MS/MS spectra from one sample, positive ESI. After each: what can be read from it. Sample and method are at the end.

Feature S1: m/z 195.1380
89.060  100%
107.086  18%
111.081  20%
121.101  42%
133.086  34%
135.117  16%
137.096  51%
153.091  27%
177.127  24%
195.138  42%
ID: The ion is C12H19O2+. It comes off at 6.3 min. Collision energy 30.
Annotated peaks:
- 107.086 C8H11+
- 111.081 C7H11O+
- 121.101 C9H13+
- 135.117 C10H15+
- 137.096 C9H13O+
- 153.091 C9H13O2+
- 177.127 C12H17O+
- 195.138 C12H19O2+ precursor

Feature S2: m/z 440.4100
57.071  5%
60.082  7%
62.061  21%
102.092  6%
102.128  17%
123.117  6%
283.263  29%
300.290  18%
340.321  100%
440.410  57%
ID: Ion C27H54NO3+, likely [M+H]+ of C27H53NO3; structure open. It comes off at 6.5 min. Collision energy 30.
Possible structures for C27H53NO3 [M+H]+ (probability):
- 20% CCCCCCCCCCCCCCCC(=O)OCCN1C(C)(C)CC(O)CC1(C)C (in silico)
- 80% none of these
Annotated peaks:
- 57.071 C4H9+
- 60.082 C3H10N+
- 62.061 C2H8NO+
- 102.092 C5H12NO+
- 102.128 C6H16N+
- 123.117 C9H15+
- 283.263 C18H35O2+
- 300.290 C18H38NO2+
- 340.321 C21H42NO2+
- 440.410 C27H54NO3+ precursor

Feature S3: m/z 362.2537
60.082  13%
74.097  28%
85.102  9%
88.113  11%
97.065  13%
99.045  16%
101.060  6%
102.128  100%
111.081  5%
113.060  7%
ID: The ion is C18H36NO6+. It comes off at 6.5 min. Collision energy 30.
Annotated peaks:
- 85.102 C6H13+
- 97.065 C6H9O+
- 99.045 C5H7O2+
- 101.060 C5H9O2+
- 111.081 C7H11O+
- 113.060 C6H9O2+

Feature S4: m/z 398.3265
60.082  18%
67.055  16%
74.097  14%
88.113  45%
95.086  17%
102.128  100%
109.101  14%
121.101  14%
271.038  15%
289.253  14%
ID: The ion is C23H44NO4+. It comes off at 6.6 min. Collision energy 30.
Annotated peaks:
- 67.055 C5H7+
- 95.086 C7H11+
- 109.101 C8H13+
- 121.101 C9H13+
- 289.253 C20H33O+

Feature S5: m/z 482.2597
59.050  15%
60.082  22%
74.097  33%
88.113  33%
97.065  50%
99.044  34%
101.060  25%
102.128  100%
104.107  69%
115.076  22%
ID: The ion is C21H40NO11+. It comes off at 6.6 min. Collision energy 30.
Annotated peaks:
- 59.050 C3H7O+
- 97.065 C6H9O+
- 99.044 C5H7O2+
- 101.060 C5H9O2+
- 115.076 C6H11O2+

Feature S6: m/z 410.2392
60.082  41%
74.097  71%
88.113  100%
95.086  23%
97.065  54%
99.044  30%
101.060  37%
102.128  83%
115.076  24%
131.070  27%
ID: The ion is C18H36NO9+. It comes off at 6.7 min. Collision energy 30.
Annotated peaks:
- 95.086 C7H11+
- 97.065 C6H9O+
- 99.044 C5H7O2+
- 101.060 C5H9O2+
- 115.076 C6H11O2+
- 131.070 C6H11O3+

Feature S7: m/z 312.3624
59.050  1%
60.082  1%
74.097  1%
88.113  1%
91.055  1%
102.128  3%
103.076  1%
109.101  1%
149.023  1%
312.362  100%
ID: Tentative composition C21H46N+. It comes off at 6.8 min. Collision energy 30.

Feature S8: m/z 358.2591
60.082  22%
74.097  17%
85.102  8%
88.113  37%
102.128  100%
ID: Tentative composition C19H36NO5+. It comes off at 6.9 min. Collision energy 30.
Annotated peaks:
- 60.082 C3H10N+
- 74.097 C4H12N+
- 85.102 C6H13+
- 88.113 C5H14N+
- 102.128 C6H16N+

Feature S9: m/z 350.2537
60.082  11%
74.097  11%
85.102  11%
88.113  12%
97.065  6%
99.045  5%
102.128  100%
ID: Tentative composition C17H36NO6+. It comes off at 7.1 min. Collision energy 30.
Annotated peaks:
- 85.102 C6H13+
- 97.065 C6H9O+
- 99.045 C5H7O2+

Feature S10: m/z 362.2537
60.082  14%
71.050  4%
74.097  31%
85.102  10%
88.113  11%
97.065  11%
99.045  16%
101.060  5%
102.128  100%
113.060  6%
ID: The ion is C18H36NO6+. It comes off at 7.5 min. Collision energy 30.
Annotated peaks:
- 71.050 C4H7O+
- 85.102 C6H13+
- 97.065 C6H9O+
- 99.045 C5H7O2+
- 101.060 C5H9O2+
- 113.060 C6H9O2+

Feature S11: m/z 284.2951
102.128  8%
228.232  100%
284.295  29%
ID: Ion C18H38NO+, likely [M+H]+ of C18H37NO; structure open. It comes off at 7.5 min. Collision energy 30.
Annotated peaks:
- 102.128 C6H16N+
- 228.232 C14H30NO+
- 284.295 C18H38NO+ precursor

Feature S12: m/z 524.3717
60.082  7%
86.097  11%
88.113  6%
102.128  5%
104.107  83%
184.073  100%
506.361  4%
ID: Level 3: LPC 18:0 | C26H54NO7P | [M+H]+. It comes off at 7.7 min. Collision energy 30.
Annotated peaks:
- 60.082 C3H10N+
- 86.097 C5H12N+
- 88.113 C5H14N+
- 102.128 C6H16N+
- 104.107 C5H14NO+
- 184.073 C5H15NO4P+
- 506.361 C26H53NO6P+

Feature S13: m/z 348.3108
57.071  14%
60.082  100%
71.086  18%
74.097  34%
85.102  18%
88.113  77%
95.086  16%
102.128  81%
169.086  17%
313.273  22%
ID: The ion is C19H42NO4+. It comes off at 7.9 min. Collision energy 30.
Annotated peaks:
- 57.071 C4H9+
- 71.086 C5H11+
- 85.102 C6H13+
- 95.086 C7H11+
- 313.273 C19H37O3+

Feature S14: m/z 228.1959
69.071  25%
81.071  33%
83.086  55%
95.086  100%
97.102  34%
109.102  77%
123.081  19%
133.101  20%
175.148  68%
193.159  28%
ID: The ion is C13H26NO2+. Class: Fatty Acyls. It comes off at 8.1 min. Collision energy 30.
Annotated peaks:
- 69.071 C5H9+
- 81.071 C6H9+
- 83.086 C6H11+
- 95.086 C7H11+
- 97.102 C7H13+
- 109.102 C8H13+
- 123.081 C8H11O+
- 133.101 C10H13+
- 175.148 C13H19+
- 193.159 C13H21O+

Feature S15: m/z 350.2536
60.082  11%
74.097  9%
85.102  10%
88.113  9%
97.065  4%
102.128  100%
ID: Tentative composition C17H36NO6+. It comes off at 8.2 min. Collision energy 30.
Annotated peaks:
- 85.102 C6H13+
- 97.065 C6H9O+

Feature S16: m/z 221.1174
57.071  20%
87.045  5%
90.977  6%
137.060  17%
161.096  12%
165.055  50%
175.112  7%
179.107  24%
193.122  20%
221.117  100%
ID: The ion is C13H17O3+. It comes off at 8.2 min. Collision energy 30.
Annotated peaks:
- 57.071 C4H9+
- 87.045 C4H7O2+
- 137.060 C8H9O2+
- 161.096 C11H13O+
- 165.055 C9H9O3+
- 175.112 C12H15O+
- 179.107 C11H15O2+
- 193.122 C12H17O2+
- 221.117 C13H17O3+ precursor

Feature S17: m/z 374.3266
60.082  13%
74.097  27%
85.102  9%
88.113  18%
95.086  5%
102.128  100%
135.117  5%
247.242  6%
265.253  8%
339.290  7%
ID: The ion is C21H44NO4+. It comes off at 8.2 min. Collision energy 30.
Annotated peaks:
- 85.102 C6H13+
- 95.086 C7H11+
- 135.117 C10H15+
- 247.242 C18H31+
- 265.253 C18H33O+
- 339.290 C21H39O3+

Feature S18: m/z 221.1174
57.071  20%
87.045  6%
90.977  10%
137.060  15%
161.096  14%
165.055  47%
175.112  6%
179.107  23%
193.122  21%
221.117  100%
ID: The ion is C13H17O3+. It comes off at 8.7 min. Collision energy 30.
Annotated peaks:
- 57.071 C4H9+
- 87.045 C4H7O2+
- 137.060 C8H9O2+
- 161.096 C11H13O+
- 165.055 C9H9O3+
- 175.112 C12H15O+
- 179.107 C11H15O2+
- 193.122 C12H17O2+
- 221.117 C13H17O3+ precursor

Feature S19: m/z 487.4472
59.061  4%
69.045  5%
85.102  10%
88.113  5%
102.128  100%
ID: The ion is best explained as C28H59N2O4+. It comes off at 9.0 min. Collision energy 30.
Annotated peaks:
- 59.061 C2H7N2+
- 69.045 C3H5N2+
- 85.102 C6H13+
- 88.113 C5H14N+
- 102.128 C6H16N+

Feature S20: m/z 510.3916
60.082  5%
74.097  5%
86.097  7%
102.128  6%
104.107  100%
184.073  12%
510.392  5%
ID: LPC O-18:0, C26H56NO6P, [M+H]+ (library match). The spectrum gives chain length, not branching or attachment site. (ether lysophosphatidylcholine). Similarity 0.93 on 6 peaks. It comes off at 9.7 min. Collision energy 30.
Annotated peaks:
- 60.082 C3H10N+
- 86.097 C5H12N+
- 104.107 C5H14NO+
- 184.073 C5H15NO4P+
- 510.392 C26H57NO6P+ precursor

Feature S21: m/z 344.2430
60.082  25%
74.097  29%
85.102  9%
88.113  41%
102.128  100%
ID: Tentative composition C18H34NO5+. It comes off at 10.0 min. Collision energy 30.
Annotated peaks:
- 60.082 C3H10N+
- 74.097 C4H12N+
- 85.102 C6H13+
- 88.113 C5H14N+
- 102.128 C6H16N+

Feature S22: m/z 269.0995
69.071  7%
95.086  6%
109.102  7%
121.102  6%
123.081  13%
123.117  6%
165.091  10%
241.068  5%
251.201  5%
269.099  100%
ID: The ion is C11H18NaO6+. Another ion of the same compound would help confirm this. It comes off at 10.2 min. Collision energy 30.
Annotated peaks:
- 69.071 C5H9+
- 95.086 C7H11+
- 109.102 C8H13+
- 121.102 C9H13+
- 123.081 C8H11O+
- 123.117 C9H15+
- 165.091 C10H13O2+
- 241.068 C9H14NaO6+
- 269.099 C11H18NaO6+ precursor

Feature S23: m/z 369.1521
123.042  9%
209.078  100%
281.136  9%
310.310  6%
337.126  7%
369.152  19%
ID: Ion C16H26NaO8+, likely [M+Na]+ of C16H26O8; structure open. It comes off at 10.6 min. Collision energy 30.
Annotated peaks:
- 123.042 C5H8NaO2+
- 209.078 C9H14NaO4+
- 281.136 C13H22NaO5+
- 337.126 C15H22NaO7+
- 369.152 C16H26NaO8+ precursor

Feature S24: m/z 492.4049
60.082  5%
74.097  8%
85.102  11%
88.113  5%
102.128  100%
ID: Tentative composition C30H54NO4+. It comes off at 10.7 min. Collision energy 30.
Annotated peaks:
- 85.102 C6H13+

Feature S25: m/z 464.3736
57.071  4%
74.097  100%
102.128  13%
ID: Tentative composition C28H50NO4+. It comes off at 11.0 min. Collision energy 30.
Annotated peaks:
- 57.071 C4H9+
- 74.097 C4H12N+
- 102.128 C6H16N+

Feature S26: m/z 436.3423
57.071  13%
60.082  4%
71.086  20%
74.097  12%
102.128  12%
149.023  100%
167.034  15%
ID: Ion C26H46NO4+, likely [M+NH4]+ of C26H42O4; structure open. It comes off at 11.0 min. Collision energy 30.
Possible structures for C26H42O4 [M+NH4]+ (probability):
- 11% Dinonyl phthalate, CCCCCCCCCOC(=O)c1ccccc1C(=O)OCCCCCCCCC
- 5% Octyl decyl phthalate, CCCCCCCCCCOC(=O)c1ccccc1C(=O)OCCCCCCCC
- 4% 1-O-heptyl 2-O-undecyl benzene-1,2-dicarboxylate, CCCCCCCCCCCOC(=O)c1ccccc1C(=O)OCCCCCCC
- 3% bis(2-ethylheptyl) benzene-1,2-dicarboxylate, CCCCCC(CC)COC(=O)c1ccccc1C(=O)OCC(CC)CCCCC
- 77% none of these
Annotated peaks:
- 57.071 C4H9+
- 71.086 C5H11+
- 149.023 C8H5O3+
- 167.034 C8H7O4+

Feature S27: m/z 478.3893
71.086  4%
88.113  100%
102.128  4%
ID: Tentative composition C29H52NO4+. It comes off at 11.3 min. Collision energy 30.
Annotated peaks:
- 71.086 C5H11+
- 88.113 C5H14N+
- 102.128 C6H16N+

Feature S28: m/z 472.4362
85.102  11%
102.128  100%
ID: The ion is C28H58NO4+. It comes off at 11.3 min. Collision energy 30.
Annotated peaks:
- 85.102 C6H13+

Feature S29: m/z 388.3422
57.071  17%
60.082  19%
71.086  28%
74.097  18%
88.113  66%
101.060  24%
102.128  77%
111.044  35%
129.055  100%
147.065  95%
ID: The ion is C22H46NO4+. It comes off at 11.3 min. Collision energy 30.
Annotated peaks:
- 57.071 C4H9+
- 71.086 C5H11+
- 101.060 C5H9O2+
- 111.044 C6H7O2+
- 129.055 C6H9O3+
- 147.065 C6H11O4+

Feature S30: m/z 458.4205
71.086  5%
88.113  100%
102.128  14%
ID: Tentative composition C27H56NO4+. It comes off at 11.3 min. Collision energy 30.
Annotated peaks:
- 71.086 C5H11+

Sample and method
Species: Homo sapiens
MS platform: Thermo Q Exactive Orbitrap
Strain: MiaPaCa-2
Extract: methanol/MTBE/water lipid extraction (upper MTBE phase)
Material: pancreatic cancer cells
This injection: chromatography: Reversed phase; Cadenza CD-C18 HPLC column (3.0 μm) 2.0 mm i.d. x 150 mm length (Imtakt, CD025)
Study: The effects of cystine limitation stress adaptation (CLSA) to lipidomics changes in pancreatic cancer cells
